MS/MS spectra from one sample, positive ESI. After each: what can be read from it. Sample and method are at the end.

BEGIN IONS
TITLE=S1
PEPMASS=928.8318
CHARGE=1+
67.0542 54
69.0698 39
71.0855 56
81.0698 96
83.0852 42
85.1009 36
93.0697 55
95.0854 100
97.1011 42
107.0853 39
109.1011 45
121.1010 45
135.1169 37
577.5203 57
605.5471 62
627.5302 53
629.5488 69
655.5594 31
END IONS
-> [M+NH4]+ of TG 56:4, C59H106O6 (rule-based lipid annotation). Retention 26.5 min. CE 30.
Peaks:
  67.0542 = C5H7+
  69.0698 = C5H9+
  71.0855 = C5H11+
  81.0698 = C6H9+
  83.0852 = C6H11+
  85.1009 = C6H13+
  93.0697 = C7H9+
  95.0854 = C7H11+
  97.1011 = C7H13+
  107.0853 = C8H11+
  109.1011 = C8H13+
  121.1010 = C9H13+
  135.1169 = C10H15+
  605.5471 = C39H73O4+
  629.5488 = C41H73O4+

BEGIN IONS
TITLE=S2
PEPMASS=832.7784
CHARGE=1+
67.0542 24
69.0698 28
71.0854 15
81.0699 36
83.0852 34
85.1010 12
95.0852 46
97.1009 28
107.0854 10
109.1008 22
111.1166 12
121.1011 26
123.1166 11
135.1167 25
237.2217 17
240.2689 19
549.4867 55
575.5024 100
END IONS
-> Likely formula C53H98O5 ([M+NH4]+, ion C53H102NO5+). Class: Glycerolipids. Estimated probability 0.95. Retention 26.3 min. CE 30.
Peaks:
  67.0542 = C5H7+
  69.0698 = C5H9+
  71.0854 = C5H11+
  81.0699 = C6H9+
  83.0852 = C6H11+
  85.1010 = C6H13+
  95.0852 = C7H11+
  97.1009 = C7H13+
  107.0854 = C8H11+
  109.1008 = C8H13+
  111.1166 = C8H15+
  121.1011 = C9H13+
  123.1166 = C9H15+
  135.1167 = C10H15+
  237.2217 = C16H29O+
  240.2689 = C16H34N+
  549.4867 = C35H65O4+
  575.5024 = C37H67O4+

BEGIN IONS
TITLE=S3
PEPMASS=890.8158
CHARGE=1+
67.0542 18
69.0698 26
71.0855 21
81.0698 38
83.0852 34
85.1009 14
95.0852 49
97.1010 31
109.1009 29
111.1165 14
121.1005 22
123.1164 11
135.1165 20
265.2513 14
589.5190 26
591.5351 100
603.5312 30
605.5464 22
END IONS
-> triacylglycerol; TG 53:2; C56H104O6; [M+NH4]+. Only the total of carbons and double bonds is known. Retention 26.6 min. CE 30.
Peaks:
  67.0542 = C5H7+
  69.0698 = C5H9+
  71.0855 = C5H11+
  81.0698 = C6H9+
  83.0852 = C6H11+
  85.1009 = C6H13+
  95.0852 = C7H11+
  97.1010 = C7H13+
  109.1009 = C8H13+
  111.1165 = C8H15+
  121.1005 = C9H13+
  123.1164 = C9H15+
  135.1165 = C10H15+
  265.2513 = C18H33O+
  589.5190 = C38H69O4+
  591.5351 = C38H71O4+
  603.5312 = C39H71O4+

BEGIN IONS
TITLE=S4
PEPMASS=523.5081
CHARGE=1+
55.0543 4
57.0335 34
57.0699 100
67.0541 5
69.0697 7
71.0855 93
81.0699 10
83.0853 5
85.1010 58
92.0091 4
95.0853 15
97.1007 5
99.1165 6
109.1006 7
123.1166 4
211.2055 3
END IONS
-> Ion formula probably C34H67O3+. Estimated probability 0.62. Retention 26.5 min. CE 30.
Peaks:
  55.0543 = C4H7+
  57.0335 = C3H5O+
  57.0699 = C4H9+
  67.0541 = C5H7+
  69.0697 = C5H9+
  71.0855 = C5H11+
  81.0699 = C6H9+
  83.0853 = C6H11+
  85.1010 = C6H13+
  95.0853 = C7H11+
  97.1007 = C7H13+
  99.1165 = C7H15+
  109.1006 = C8H13+
  123.1166 = C9H15+

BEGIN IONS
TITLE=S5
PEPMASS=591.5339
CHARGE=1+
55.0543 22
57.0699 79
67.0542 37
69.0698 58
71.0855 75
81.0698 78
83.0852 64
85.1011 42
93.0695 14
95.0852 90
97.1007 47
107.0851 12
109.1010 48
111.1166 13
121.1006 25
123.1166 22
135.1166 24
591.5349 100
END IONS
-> Composition C38H71O4+; not identified further. Class: Glycerolipids. Estimated probability 1.00. Retention 26.6 min. CE 30.
Peaks:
  55.0543 = C4H7+
  57.0699 = C4H9+
  67.0542 = C5H7+
  69.0698 = C5H9+
  71.0855 = C5H11+
  81.0698 = C6H9+
  83.0852 = C6H11+
  85.1011 = C6H13+
  93.0695 = C7H9+
  95.0852 = C7H11+
  97.1007 = C7H13+
  107.0851 = C8H11+
  109.1010 = C8H13+
  111.1166 = C8H15+
  121.1006 = C9H13+
  123.1166 = C9H15+
  135.1166 = C10H15+
  591.5349 = C38H71O4+ (precursor)

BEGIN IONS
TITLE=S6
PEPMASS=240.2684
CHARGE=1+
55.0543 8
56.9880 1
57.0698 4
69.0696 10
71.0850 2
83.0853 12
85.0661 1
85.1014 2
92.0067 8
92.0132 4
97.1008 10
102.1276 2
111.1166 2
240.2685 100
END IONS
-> Composition C16H34N+; not identified further. Estimated probability 1.00. Retention 26.4 min. CE 30.
Peaks:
  55.0543 = C4H7+
  57.0698 = C4H9+
  69.0696 = C5H9+
  71.0850 = C5H11+
  83.0853 = C6H11+
  85.1014 = C6H13+
  97.1008 = C7H13+
  102.1276 = C6H16N+
  111.1166 = C8H15+
  240.2685 = C16H34N+ (precursor)

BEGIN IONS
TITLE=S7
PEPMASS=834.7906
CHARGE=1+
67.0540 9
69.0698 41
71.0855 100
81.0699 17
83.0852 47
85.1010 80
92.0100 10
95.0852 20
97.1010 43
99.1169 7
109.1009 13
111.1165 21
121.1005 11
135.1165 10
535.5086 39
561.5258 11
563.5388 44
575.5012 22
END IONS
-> Likely formula C53H100O5 ([M+NH4]+, ion C53H104NO5+). Class: Glycerolipids. Estimated probability 0.98. Retention 26.7 min. CE 30.
Peaks:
  67.0540 = C5H7+
  69.0698 = C5H9+
  71.0855 = C5H11+
  81.0699 = C6H9+
  83.0852 = C6H11+
  85.1010 = C6H13+
  95.0852 = C7H11+
  97.1010 = C7H13+
  99.1169 = C7H15+
  109.1009 = C8H13+
  111.1165 = C8H15+
  121.1005 = C9H13+
  135.1165 = C10H15+
  535.5086 = C35H67O3+
  563.5388 = C37H71O3+

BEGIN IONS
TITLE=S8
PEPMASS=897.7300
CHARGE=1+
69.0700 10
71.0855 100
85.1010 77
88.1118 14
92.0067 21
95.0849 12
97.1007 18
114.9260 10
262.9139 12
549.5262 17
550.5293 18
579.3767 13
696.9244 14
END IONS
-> Ion formula probably C55H102KO6+. Retention 26.2 min. CE 30.
Peaks:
  69.0700 = C5H9+
  71.0855 = C5H11+
  85.1010 = C6H13+
  95.0849 = C7H11+
  97.1007 = C7H13+

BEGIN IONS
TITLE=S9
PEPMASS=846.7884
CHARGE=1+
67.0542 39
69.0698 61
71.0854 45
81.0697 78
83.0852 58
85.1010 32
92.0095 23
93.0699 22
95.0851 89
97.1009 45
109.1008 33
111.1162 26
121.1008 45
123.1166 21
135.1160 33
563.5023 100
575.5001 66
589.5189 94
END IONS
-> Composition C54H104NO5+; not identified further. This ion alone may not settle the call. Estimated probability 0.98. Retention 26.8 min. CE 30.
Peaks:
  67.0542 = C5H7+
  69.0698 = C5H9+
  71.0854 = C5H11+
  81.0697 = C6H9+
  83.0852 = C6H11+
  85.1010 = C6H13+
  93.0699 = C7H9+
  95.0851 = C7H11+
  97.1009 = C7H13+
  109.1008 = C8H13+
  111.1162 = C8H15+
  121.1008 = C9H13+
  123.1166 = C9H15+
  135.1160 = C10H15+
  563.5023 = C36H67O4+
  575.5001 = C37H67O4+
  589.5189 = C38H69O4+

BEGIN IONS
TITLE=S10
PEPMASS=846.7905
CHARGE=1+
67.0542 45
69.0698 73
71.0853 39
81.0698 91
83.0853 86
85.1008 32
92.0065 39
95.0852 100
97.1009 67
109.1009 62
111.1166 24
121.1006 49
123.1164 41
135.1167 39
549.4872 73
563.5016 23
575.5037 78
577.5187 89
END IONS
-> Composition C54H104NO5+; not identified further. This ion alone may not settle the call. Estimated probability 0.92. Retention 26.2 min. CE 30.
Peaks:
  67.0542 = C5H7+
  69.0698 = C5H9+
  71.0853 = C5H11+
  81.0698 = C6H9+
  83.0853 = C6H11+
  85.1008 = C6H13+
  95.0852 = C7H11+
  97.1009 = C7H13+
  109.1009 = C8H13+
  111.1166 = C8H15+
  121.1006 = C9H13+
  123.1164 = C9H15+
  135.1167 = C10H15+
  549.4872 = C35H65O4+
  563.5016 = C36H67O4+
  575.5037 = C37H67O4+
  577.5187 = C37H69O4+

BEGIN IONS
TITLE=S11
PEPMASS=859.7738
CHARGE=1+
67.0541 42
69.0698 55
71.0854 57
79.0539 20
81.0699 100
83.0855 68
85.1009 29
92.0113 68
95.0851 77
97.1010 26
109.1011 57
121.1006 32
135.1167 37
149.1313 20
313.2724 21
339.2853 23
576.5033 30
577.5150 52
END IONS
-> Likely formula C55H102O6 ([M+H]+, ion C55H103O6+). Class: Glycerolipids. Estimated probability 0.93. Retention 26.2 min. CE 30.
Peaks:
  67.0541 = C5H7+
  69.0698 = C5H9+
  71.0854 = C5H11+
  79.0539 = C6H7+
  81.0699 = C6H9+
  83.0855 = C6H11+
  85.1009 = C6H13+
  95.0851 = C7H11+
  97.1010 = C7H13+
  109.1011 = C8H13+
  121.1006 = C9H13+
  135.1167 = C10H15+
  149.1313 = C11H17+
  313.2724 = C19H37O3+

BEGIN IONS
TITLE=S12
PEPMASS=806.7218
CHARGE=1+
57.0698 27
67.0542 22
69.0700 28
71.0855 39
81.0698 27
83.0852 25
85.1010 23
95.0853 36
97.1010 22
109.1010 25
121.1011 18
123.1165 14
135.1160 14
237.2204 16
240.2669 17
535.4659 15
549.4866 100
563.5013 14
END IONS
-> Likely formula C50H92O6 ([M+NH4]+, ion C50H96NO6+). Class: Glycerolipids. Estimated probability 0.98. Retention 26.6 min. CE 30.
Peaks:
  57.0698 = C4H9+
  67.0542 = C5H7+
  69.0700 = C5H9+
  71.0855 = C5H11+
  81.0698 = C6H9+
  83.0852 = C6H11+
  85.1010 = C6H13+
  95.0853 = C7H11+
  97.1010 = C7H13+
  109.1010 = C8H13+
  121.1011 = C9H13+
  123.1165 = C9H15+
  135.1160 = C10H15+
  237.2204 = C16H29O+
  549.4866 = C35H65O4+
  563.5013 = C36H67O4+

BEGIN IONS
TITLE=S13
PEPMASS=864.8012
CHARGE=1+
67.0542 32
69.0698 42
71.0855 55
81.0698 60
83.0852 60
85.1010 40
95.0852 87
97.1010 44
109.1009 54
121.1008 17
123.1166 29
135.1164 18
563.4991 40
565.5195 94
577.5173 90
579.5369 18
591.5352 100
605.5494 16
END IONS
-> Level 3: TG 51:1 | C54H102O6 | [M+NH4]+. Retention 26.6 min. CE 30.
Peaks:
  67.0542 = C5H7+
  69.0698 = C5H9+
  71.0855 = C5H11+
  81.0698 = C6H9+
  83.0852 = C6H11+
  85.1010 = C6H13+
  95.0852 = C7H11+
  97.1010 = C7H13+
  109.1009 = C8H13+
  121.1008 = C9H13+
  123.1166 = C9H15+
  135.1164 = C10H15+
  565.5195 = C36H69O4+
  577.5173 = C37H69O4+
  591.5352 = C38H71O4+
  605.5494 = C39H73O4+

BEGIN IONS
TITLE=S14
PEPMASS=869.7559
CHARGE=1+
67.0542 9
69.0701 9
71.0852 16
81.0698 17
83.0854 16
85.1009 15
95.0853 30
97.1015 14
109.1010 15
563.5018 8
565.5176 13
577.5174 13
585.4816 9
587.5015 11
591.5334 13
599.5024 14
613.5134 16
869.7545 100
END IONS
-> Likely formula C54H102O6 ([M+Na]+, ion C54H102NaO6+). Class: Glycerolipids. Estimated probability 0.91. Retention 26.7 min. CE 30.
Peaks:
  67.0542 = C5H7+
  69.0701 = C5H9+
  71.0852 = C5H11+
  81.0698 = C6H9+
  83.0854 = C6H11+
  85.1009 = C6H13+
  95.0853 = C7H11+
  97.1015 = C7H13+
  109.1010 = C8H13+
  563.5018 = C36H67O4+
  565.5176 = C36H69O4+
  577.5174 = C37H69O4+
  591.5334 = C38H71O4+
  613.5134 = C38H70NaO4+
  869.7545 = C54H102NaO6+ (precursor)

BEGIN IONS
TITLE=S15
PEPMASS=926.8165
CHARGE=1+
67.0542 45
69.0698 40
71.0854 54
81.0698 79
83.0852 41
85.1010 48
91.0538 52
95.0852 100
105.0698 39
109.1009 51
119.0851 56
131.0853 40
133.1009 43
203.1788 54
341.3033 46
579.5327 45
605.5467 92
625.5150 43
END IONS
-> triacylglycerol; TG 56:5; C59H104O6; [M+NH4]+. Retention 26.1 min. CE 30.
Peaks:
  67.0542 = C5H7+
  69.0698 = C5H9+
  71.0854 = C5H11+
  81.0698 = C6H9+
  83.0852 = C6H11+
  85.1010 = C6H13+
  91.0538 = C7H7+
  95.0852 = C7H11+
  105.0698 = C8H9+
  109.1009 = C8H13+
  119.0851 = C9H11+
  131.0853 = C10H11+
  133.1009 = C10H13+
  203.1788 = C15H23+
  341.3033 = C21H41O3+
  579.5327 = C37H71O4+
  605.5467 = C39H73O4+

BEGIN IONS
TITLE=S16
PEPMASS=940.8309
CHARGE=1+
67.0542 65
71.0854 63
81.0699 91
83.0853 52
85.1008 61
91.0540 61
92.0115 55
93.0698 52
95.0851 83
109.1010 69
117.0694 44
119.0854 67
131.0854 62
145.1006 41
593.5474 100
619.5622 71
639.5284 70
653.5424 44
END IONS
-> Composition C60H110NO6+; not identified further. Class: Glycerolipids. Estimated probability 0.99. Retention 26.5 min. CE 30.
Peaks:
  67.0542 = C5H7+
  71.0854 = C5H11+
  81.0699 = C6H9+
  83.0853 = C6H11+
  85.1008 = C6H13+
  91.0540 = C7H7+
  93.0698 = C7H9+
  95.0851 = C7H11+
  109.1010 = C8H13+
  117.0694 = C9H9+
  119.0854 = C9H11+
  131.0854 = C10H11+
  145.1006 = C11H13+
  593.5474 = C38H73O4+

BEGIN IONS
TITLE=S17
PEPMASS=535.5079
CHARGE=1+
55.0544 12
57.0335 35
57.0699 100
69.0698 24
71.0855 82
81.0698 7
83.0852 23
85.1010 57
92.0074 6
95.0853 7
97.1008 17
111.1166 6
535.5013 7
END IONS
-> Precursor ion composition C35H67O3+; no structure assigned. Retention 26.7 min. CE 30.
Peaks:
  55.0544 = C4H7+
  57.0335 = C3H5O+
  57.0699 = C4H9+
  69.0698 = C5H9+
  71.0855 = C5H11+
  81.0698 = C6H9+
  83.0852 = C6H11+
  85.1010 = C6H13+
  95.0853 = C7H11+
  97.1008 = C7H13+
  111.1166 = C8H15+
  535.5013 = C35H67O3+ (precursor)

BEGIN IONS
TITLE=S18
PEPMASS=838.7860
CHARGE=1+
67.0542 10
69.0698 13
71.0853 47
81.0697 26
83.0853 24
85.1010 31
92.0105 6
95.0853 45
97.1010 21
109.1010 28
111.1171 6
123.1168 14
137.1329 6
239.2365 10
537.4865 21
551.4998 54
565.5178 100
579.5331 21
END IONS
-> Lipid: TG 49:0 (C52H100O6, [M+NH4]+). Retention 26.8 min. CE 30.
Peaks:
  67.0542 = C5H7+
  69.0698 = C5H9+
  71.0853 = C5H11+
  81.0697 = C6H9+
  83.0853 = C6H11+
  85.1010 = C6H13+
  95.0853 = C7H11+
  97.1010 = C7H13+
  109.1010 = C8H13+
  111.1171 = C8H15+
  123.1168 = C9H15+
  137.1329 = C10H17+
  239.2365 = C16H31O+
  537.4865 = C34H65O4+
  565.5178 = C36H69O4+
  579.5331 = C37H71O4+

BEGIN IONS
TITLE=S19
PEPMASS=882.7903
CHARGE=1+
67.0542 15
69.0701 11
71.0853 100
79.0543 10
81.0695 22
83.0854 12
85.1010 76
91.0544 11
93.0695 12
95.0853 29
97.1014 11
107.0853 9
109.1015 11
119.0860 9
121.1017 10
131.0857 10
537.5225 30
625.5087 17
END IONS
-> Ion formula probably C57H104NO5+. Retention 26.2 min. CE 30.
Peaks:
  67.0542 = C5H7+
  69.0701 = C5H9+
  71.0853 = C5H11+
  79.0543 = C6H7+
  81.0695 = C6H9+
  83.0854 = C6H11+
  85.1010 = C6H13+
  91.0544 = C7H7+
  93.0695 = C7H9+
  95.0853 = C7H11+
  97.1014 = C7H13+
  107.0853 = C8H11+
  109.1015 = C8H13+
  119.0860 = C9H11+
  121.1017 = C9H13+
  131.0857 = C10H11+
  537.5225 = C35H69O3+

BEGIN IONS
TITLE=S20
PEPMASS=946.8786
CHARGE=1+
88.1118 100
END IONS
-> Composition C60H116NO6+; not identified further. Class: Glycerolipids. Estimated probability 0.92. Retention 26.1 min. CE 30.

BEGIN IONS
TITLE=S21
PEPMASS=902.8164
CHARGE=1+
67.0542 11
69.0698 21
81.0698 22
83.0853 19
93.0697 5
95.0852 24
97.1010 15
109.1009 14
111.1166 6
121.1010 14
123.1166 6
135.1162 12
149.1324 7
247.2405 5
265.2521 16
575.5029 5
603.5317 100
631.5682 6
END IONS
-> Level 3: TG 54:3 | C57H104O6 | [M+NH4]+. Retention 26.1 min. CE 30.
Peaks:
  67.0542 = C5H7+
  69.0698 = C5H9+
  81.0698 = C6H9+
  83.0853 = C6H11+
  93.0697 = C7H9+
  95.0852 = C7H11+
  97.1010 = C7H13+
  109.1009 = C8H13+
  111.1166 = C8H15+
  121.1010 = C9H13+
  123.1166 = C9H15+
  135.1162 = C10H15+
  149.1324 = C11H17+
  247.2405 = C18H31+
  265.2521 = C18H33O+
  575.5029 = C37H67O4+
  603.5317 = C39H71O4+

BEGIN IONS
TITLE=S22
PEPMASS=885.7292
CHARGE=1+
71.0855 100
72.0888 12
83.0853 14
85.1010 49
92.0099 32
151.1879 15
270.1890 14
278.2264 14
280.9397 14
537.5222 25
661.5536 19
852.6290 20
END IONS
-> Ion formula probably C54H102KO6+. Retention 26.7 min. CE 30.
Peaks:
  71.0855 = C5H11+
  83.0853 = C6H11+
  85.1010 = C6H13+
  537.5222 = C35H69O3+
  661.5536 = C40H78KO4+

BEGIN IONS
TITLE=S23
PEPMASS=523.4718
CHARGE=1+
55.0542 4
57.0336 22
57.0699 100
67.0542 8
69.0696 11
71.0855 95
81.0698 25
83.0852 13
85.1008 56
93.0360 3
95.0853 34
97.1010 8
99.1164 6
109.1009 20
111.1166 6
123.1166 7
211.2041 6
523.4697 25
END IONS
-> Likely formula C33H64O5 ([M+H-H2O]+, ion C33H63O4+). Class: Glycerolipids. Estimated probability 0.94. Retention 26.6 min. CE 30.
Peaks:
  55.0542 = C4H7+
  57.0336 = C3H5O+
  57.0699 = C4H9+
  67.0542 = C5H7+
  69.0696 = C5H9+
  71.0855 = C5H11+
  81.0698 = C6H9+
  83.0852 = C6H11+
  85.1008 = C6H13+
  95.0853 = C7H11+
  97.1010 = C7H13+
  99.1164 = C7H15+
  109.1009 = C8H13+
  111.1166 = C8H15+
  123.1166 = C9H15+
  523.4697 = C33H63O4+ (precursor)

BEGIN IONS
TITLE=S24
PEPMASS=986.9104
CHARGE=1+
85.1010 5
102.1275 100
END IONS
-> Composition C63H120NO6+; not identified further. Class: Glycerolipids. Estimated probability 0.91. Retention 26.1 min. CE 30.
Peaks:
  85.1010 = C6H13+

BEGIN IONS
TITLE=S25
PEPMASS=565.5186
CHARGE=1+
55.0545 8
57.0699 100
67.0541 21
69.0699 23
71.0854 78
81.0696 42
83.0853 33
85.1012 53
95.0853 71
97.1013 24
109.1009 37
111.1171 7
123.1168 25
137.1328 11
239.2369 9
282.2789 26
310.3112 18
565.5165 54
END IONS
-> Composition C36H69O4+; not identified further. Class: Glycerolipids. Estimated probability 0.93. Retention 26.3 min. CE 30.
Peaks:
  55.0545 = C4H7+
  57.0699 = C4H9+
  67.0541 = C5H7+
  69.0699 = C5H9+
  71.0854 = C5H11+
  81.0696 = C6H9+
  83.0853 = C6H11+
  85.1012 = C6H13+
  95.0853 = C7H11+
  97.1013 = C7H13+
  109.1009 = C8H13+
  111.1171 = C8H15+
  123.1168 = C9H15+
  137.1328 = C10H17+
  239.2369 = C16H31O+
  565.5165 = C36H69O4+ (precursor)

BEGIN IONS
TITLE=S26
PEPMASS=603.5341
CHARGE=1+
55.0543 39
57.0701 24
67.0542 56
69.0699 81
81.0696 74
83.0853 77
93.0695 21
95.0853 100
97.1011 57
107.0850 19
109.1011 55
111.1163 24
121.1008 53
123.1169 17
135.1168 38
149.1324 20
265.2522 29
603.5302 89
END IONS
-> Composition C39H71O4+; not identified further. Class: Glycerolipids. Estimated probability 1.00. Retention 26.2 min. CE 30.
Peaks:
  55.0543 = C4H7+
  57.0701 = C4H9+
  67.0542 = C5H7+
  69.0699 = C5H9+
  81.0696 = C6H9+
  83.0853 = C6H11+
  93.0695 = C7H9+
  95.0853 = C7H11+
  97.1011 = C7H13+
  107.0850 = C8H11+
  109.1011 = C8H13+
  111.1163 = C8H15+
  121.1008 = C9H13+
  123.1169 = C9H15+
  135.1168 = C10H15+
  149.1324 = C11H17+
  265.2522 = C18H33O+
  603.5302 = C39H71O4+ (precursor)

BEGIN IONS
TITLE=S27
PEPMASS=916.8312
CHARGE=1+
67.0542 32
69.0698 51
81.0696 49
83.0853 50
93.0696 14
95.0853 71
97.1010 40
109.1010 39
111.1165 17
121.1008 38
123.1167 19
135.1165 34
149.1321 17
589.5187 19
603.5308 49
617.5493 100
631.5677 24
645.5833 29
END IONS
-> [M+NH4]+ of TG 55:3, C58H106O6 (rule-based lipid annotation). Retention 26.5 min. CE 30.
Peaks:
  67.0542 = C5H7+
  69.0698 = C5H9+
  81.0696 = C6H9+
  83.0853 = C6H11+
  93.0696 = C7H9+
  95.0853 = C7H11+
  97.1010 = C7H13+
  109.1010 = C8H13+
  111.1165 = C8H15+
  121.1008 = C9H13+
  123.1167 = C9H15+
  135.1165 = C10H15+
  149.1321 = C11H17+
  589.5187 = C38H69O4+
  617.5493 = C40H73O4+

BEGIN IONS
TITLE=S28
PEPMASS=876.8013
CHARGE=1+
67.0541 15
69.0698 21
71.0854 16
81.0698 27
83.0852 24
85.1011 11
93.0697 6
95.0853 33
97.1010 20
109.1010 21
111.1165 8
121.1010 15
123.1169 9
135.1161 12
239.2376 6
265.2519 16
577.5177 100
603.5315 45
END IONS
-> [M+NH4]+ of TG 52:2, C55H102O6 (rule-based lipid annotation). Retention 26.1 min. CE 30.
Peaks:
  67.0541 = C5H7+
  69.0698 = C5H9+
  71.0854 = C5H11+
  81.0698 = C6H9+
  83.0852 = C6H11+
  85.1011 = C6H13+
  93.0697 = C7H9+
  95.0853 = C7H11+
  97.1010 = C7H13+
  109.1010 = C8H13+
  111.1165 = C8H15+
  121.1010 = C9H13+
  123.1169 = C9H15+
  135.1161 = C10H15+
  265.2519 = C18H33O+
  577.5177 = C37H69O4+
  603.5315 = C39H71O4+

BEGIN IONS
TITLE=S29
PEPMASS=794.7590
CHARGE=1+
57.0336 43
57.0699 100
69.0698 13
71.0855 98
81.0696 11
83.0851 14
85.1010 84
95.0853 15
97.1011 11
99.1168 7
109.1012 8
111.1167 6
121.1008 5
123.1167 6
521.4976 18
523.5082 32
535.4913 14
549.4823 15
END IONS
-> Likely formula C50H96O5 ([M+NH4]+, ion C50H100NO5+). Class: Glycerolipids. Estimated probability 0.99. Retention 26.4 min. CE 30.
Peaks:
  57.0336 = C3H5O+
  57.0699 = C4H9+
  69.0698 = C5H9+
  71.0855 = C5H11+
  81.0696 = C6H9+
  83.0851 = C6H11+
  85.1010 = C6H13+
  95.0853 = C7H11+
  97.1011 = C7H13+
  99.1168 = C7H15+
  109.1012 = C8H13+
  111.1167 = C8H15+
  121.1008 = C9H13+
  123.1167 = C9H15+
  523.5082 = C34H67O3+

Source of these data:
Sample origin: Mus musculus
Acquired on: Thermo Q Exactive Orbitrap
Time: 96 h
Dose: 100 uM
Treatment: odd-chain fatty acid mix (FA 15:0, FA 17:0)
Genotype: wild type
Material: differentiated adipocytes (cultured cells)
Strain: 3T3-L1
Title: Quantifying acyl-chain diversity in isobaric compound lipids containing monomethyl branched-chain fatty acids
